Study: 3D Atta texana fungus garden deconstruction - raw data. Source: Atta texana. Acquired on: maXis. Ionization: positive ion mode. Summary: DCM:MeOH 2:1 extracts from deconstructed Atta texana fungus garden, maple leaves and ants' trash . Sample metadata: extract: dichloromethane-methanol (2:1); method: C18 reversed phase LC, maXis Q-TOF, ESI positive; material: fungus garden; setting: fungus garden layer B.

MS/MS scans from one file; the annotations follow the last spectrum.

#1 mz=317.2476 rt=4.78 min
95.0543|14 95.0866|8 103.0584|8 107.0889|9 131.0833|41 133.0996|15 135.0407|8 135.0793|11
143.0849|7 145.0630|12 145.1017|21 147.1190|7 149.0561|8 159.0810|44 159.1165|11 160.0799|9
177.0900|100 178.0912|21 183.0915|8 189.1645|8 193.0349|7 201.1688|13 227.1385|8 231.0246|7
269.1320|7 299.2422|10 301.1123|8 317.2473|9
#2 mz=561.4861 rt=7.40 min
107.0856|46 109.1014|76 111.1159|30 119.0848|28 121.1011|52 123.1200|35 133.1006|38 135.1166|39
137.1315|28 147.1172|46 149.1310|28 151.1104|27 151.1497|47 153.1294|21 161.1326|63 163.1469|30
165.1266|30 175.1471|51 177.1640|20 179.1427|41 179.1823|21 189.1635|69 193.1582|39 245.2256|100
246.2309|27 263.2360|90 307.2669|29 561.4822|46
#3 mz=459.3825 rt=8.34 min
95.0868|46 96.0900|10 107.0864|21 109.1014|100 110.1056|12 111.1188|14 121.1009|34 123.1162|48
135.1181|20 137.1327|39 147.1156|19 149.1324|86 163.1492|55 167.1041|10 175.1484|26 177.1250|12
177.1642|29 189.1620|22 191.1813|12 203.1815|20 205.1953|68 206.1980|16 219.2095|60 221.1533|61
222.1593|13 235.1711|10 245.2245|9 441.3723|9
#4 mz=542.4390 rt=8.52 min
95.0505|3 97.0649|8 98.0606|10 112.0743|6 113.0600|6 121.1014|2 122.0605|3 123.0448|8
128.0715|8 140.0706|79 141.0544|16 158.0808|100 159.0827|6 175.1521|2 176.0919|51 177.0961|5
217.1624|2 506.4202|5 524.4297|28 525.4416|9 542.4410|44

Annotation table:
1 (317.2476): Ion formula C21H33O2+; adduct and structure open. Confidence 0.99.
Structure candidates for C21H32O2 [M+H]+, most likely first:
5beta-pregnan-3,20-dione, CC(=O)C1CCC2C3CCC4CC(=O)CCC4(C)C3CCC12C, p=0.10
Norboletone, CCC1(O)CCC2C3CCC4=CC(=O)CCC4C3CCC21CC, p=0.09
CC1CC2=CC(=O)CCC2C2CCC3(C)C(CO)C(C)CC3C12, p=0.06
something else, p=0.75
Peaks:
m/z 317.2473 C21H33O2+ (precursor)
m/z 189.1645 C14H21+ (C7H12O2 lost)
m/z 177.0900 C11H13O2+ (C10H20 lost)
m/z 159.1165 C12H15+ (C9H18O2 lost)
m/z 159.0810 C11H11O+ (C10H22O lost)
m/z 145.1017 C11H13+ (C10H20O2 lost)
m/z 143.0849 C11H11+ (C10H22O2 lost)
m/z 135.0793 C9H11O+ (C12H22O lost)
2 (561.4861): Ion formula C36H65O4+; adduct and structure open. Likely class: Fatty Acyls. Confidence 1.00.
Peaks:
m/z 561.4822 C36H65O4+ (precursor)
m/z 263.2360 C18H31O+
m/z 245.2256 C18H29+
m/z 193.1582 C13H21O+
m/z 189.1635 C14H21+
m/z 179.1427 C12H19O+
m/z 177.1640 C13H21+
m/z 175.1471 C13H19+
m/z 165.1266 C11H17O+
m/z 161.1326 C12H17+
m/z 147.1172 C11H15+
m/z 137.1315 C10H17+
m/z 135.1166 C10H15+
m/z 133.1006 C10H13+
m/z 121.1011 C9H13+
m/z 119.0848 C9H11+
m/z 111.1159 C8H15+
m/z 109.1014 C8H13+
m/z 107.0856 C8H11+
3 (459.3825): C30H51O3+; most likely C30H50O3 as [M+H]+. No structure assigned.
Peaks:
m/z 441.3723 C30H49O2+ (H2O lost)
m/z 221.1533 C14H21O2+
m/z 219.2095 C16H27+
m/z 205.1953 C15H25+
m/z 177.1642 C13H21+
m/z 175.1484 C13H19+
m/z 149.1324 C11H17+
m/z 137.1327 C10H17+
m/z 123.1162 C9H15+
m/z 121.1009 C9H13+
m/z 109.1014 C8H13+
4 (542.4390): Best formula C31H59NO6 as [M+H]+; not identified further.
Peaks:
m/z 542.4410 C31H60NO6+ (precursor)
m/z 524.4297 C31H58NO5+ (H2O lost)
m/z 506.4202 C31H56NO4+ (2 H2O lost)
m/z 176.0919 C7H14NO4+
m/z 158.0808 C7H12NO3+
m/z 141.0544 C7H9O3+
m/z 140.0706 C7H10NO2+
m/z 123.0448 C7H7O2+
m/z 113.0600 C6H9O2+
m/z 98.0606 C5H8NO+
m/z 97.0649 C6H9O+
